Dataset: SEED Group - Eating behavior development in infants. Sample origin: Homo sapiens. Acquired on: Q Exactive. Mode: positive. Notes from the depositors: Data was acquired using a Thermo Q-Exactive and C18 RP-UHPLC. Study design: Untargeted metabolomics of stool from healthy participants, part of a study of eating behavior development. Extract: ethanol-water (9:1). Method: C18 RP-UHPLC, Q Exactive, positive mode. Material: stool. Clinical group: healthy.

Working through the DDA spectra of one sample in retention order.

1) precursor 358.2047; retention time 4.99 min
358.2053   24 <C18H32NO4S+ (precursor)>
205.1588   13 <C14H21O+>
197.1358   11 <C12H21S+>
163.1482   17 <C12H19+>
161.1325   9 <C12H17+>
136.0427   22 <C4H10NO2S+>
135.1168   12 <C10H15+>
134.0270   12 <C4H8NO2S+>
123.1168   12 <C9H15+>
121.1012   24 <C9H13+>
109.1012   10 <C8H13+>
107.0855   22 <C8H11+>
102.0550   100 <C4H8NO2+>
95.0855   19 <C7H11+>
93.0699   22 <C7H9+>
90.0372   19 <C3H8NS+>
88.0216   10 <C3H6NS+>
81.0700   30 <C6H9+>
79.0544   18 <C6H7+>
74.0603   9 <C3H8NO+>
67.0546   20 <C5H7+>
56.0500   71 <C3H6N+>
Best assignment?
Tentative composition C18H32NO4S+.

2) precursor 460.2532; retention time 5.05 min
263.1641   12
203.1431   89 <C14H19O+>
185.1325   29 <C14H17+>
161.1325   19 <C12H17+>
159.1169   16 <C12H15+>
157.1013   10 <C12H13+>
147.0804   12 <C10H11O+>
145.1012   100 <C11H13+>
143.0856   20 <C11H11+>
133.1011   18
131.0855   12 <C10H11+>
123.0804   10 <C8H11O+>
119.0855   59 <C9H11+>
117.0699   19 <C9H9+>
105.0699   14 <C8H9+>
95.0855   10 <C7H11+>
95.0491   43 <C6H7O+>
93.0699   13 <C7H9+>
91.0542   15 <C7H7+>
85.0285   13 <C4H5O2+>
81.0700   12 <C6H9+>
71.0494   12 <C4H7O+>
Annotation?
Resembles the [M+NH4]+ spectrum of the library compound (C=CC1(C)CC(O)C2C(C)C(=O)OC2C1C(C)=COC1OC(CO)C(O)C(O)C1O, m/z 446.2385); the precursor differs by +CH2. Likely C22H34O9, observed as [M+NH4]+. The link is tentative.

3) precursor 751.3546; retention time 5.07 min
464.2176   7 <C26H30N3O5+>
461.1916   19 <C23H29N2O8+>
303.1696   22 <C17H23N2O3+>
300.1419   8
299.1383   100 <C17H19N2O3+>
297.1229   4
241.1337   3
180.1019   43 <C10H14NO2+>
133.0858   3
131.0856   3
124.0756   4
105.0700   2
95.0855   3
95.0490   2
93.0700   2
91.0542   2
89.0598   5
87.0444   2
85.0286   2
83.0492   3
81.0337   5 <C5H5O+>
79.0542   3
Best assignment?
C39H51N4O11+; most likely C39H50N4O11 as [M+H]+. No structure assigned. Likely class: Tetrapyrroles and derivatives.
Chance of each structure for C39H50N4O11 [M+H]+: 0.11 C=CC1=C(C)C(=O)NC1=Cc1[nH]c(Cc2[nH]c(CC3NC(=O)C(CC)=C3C)c(C)c2CCC(=O)O)c(CCC(=O)OC2OC(CO)C(O)C(O)C2O)c1C (in silico); 0.03 C=CC1=C(C)C(=Cc2[nH]c(Cc3[nH]c(CC4NC(=O)C(C)=C4CC)c(C)c3CCC(=O)O)c(CCC(=O)OC3OC(CO)C(O)C(O)C3O)c2C)NC1=O (in silico); 0.86 none of these

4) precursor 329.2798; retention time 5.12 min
329.2804   17 <C18H37N2O3+ (precursor)>
269.1741   2
267.2507   1
266.2475   15 <C17H32NO+ (loss of CH5NO2)>
185.1536   1
167.1431   2
162.1126   4
149.1325   1
147.1126   7 <C6H15N2O2+>
130.0862   12 <C6H12NO2+>
129.1022   4
109.1012   1
95.0855   2
93.0698   1
85.0841   2
85.0285   21 <C4H5O2+>
84.0809   100 <C5H10N+>
83.0857   1
81.0700   2
67.0545   1
60.0812   2
57.0704   2
Best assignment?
C18H37N2O3+; most likely C18H36N2O3 as [M+H]+. No structure assigned. Likely class: Carboxylic acids and derivatives.
Chance of each structure for C18H36N2O3 [M+H]+: 0.19 Lauroyl Lysine, CCCCCCCCCCCC(=O)NCCCCC(N)C(=O)O; 0.08 Lys-C12:0, CCCCCCCCCCCC(=O)NC(CCCCN)C(=O)O; 0.73 none of these

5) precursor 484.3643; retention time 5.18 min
431.3157   31 <C27H43O4+ (loss of 2 H2O + NH3)>
414.3084   9
413.3051   88 <C27H41O3+ (loss of H9NO3)>
367.3000   6 <C26H39O+>
227.1796   5 <C17H23+>
213.1639   8 <C16H21+>
172.1414   5
171.1380   100 <C10H19O2+>
162.1125   30 <C7H16NO3+>
159.1170   8 <C12H15+>
147.1168   5 <C11H15+>
145.1012   7 <C11H13+>
135.1168   4 <C10H15+>
133.0858   4
113.0961   4 <C7H13O+>
109.1011   5 <C8H13+>
107.0855   5 <C8H11+>
101.0597   5 <C5H9O2+>
95.0855   7 <C7H11+>
89.0597   8
85.0285   8 <C4H5O2+>
81.0700   5 <C6H9+>
Annotation?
The ion is C27H50NO6+. Likely class: Steroids and steroid derivatives.
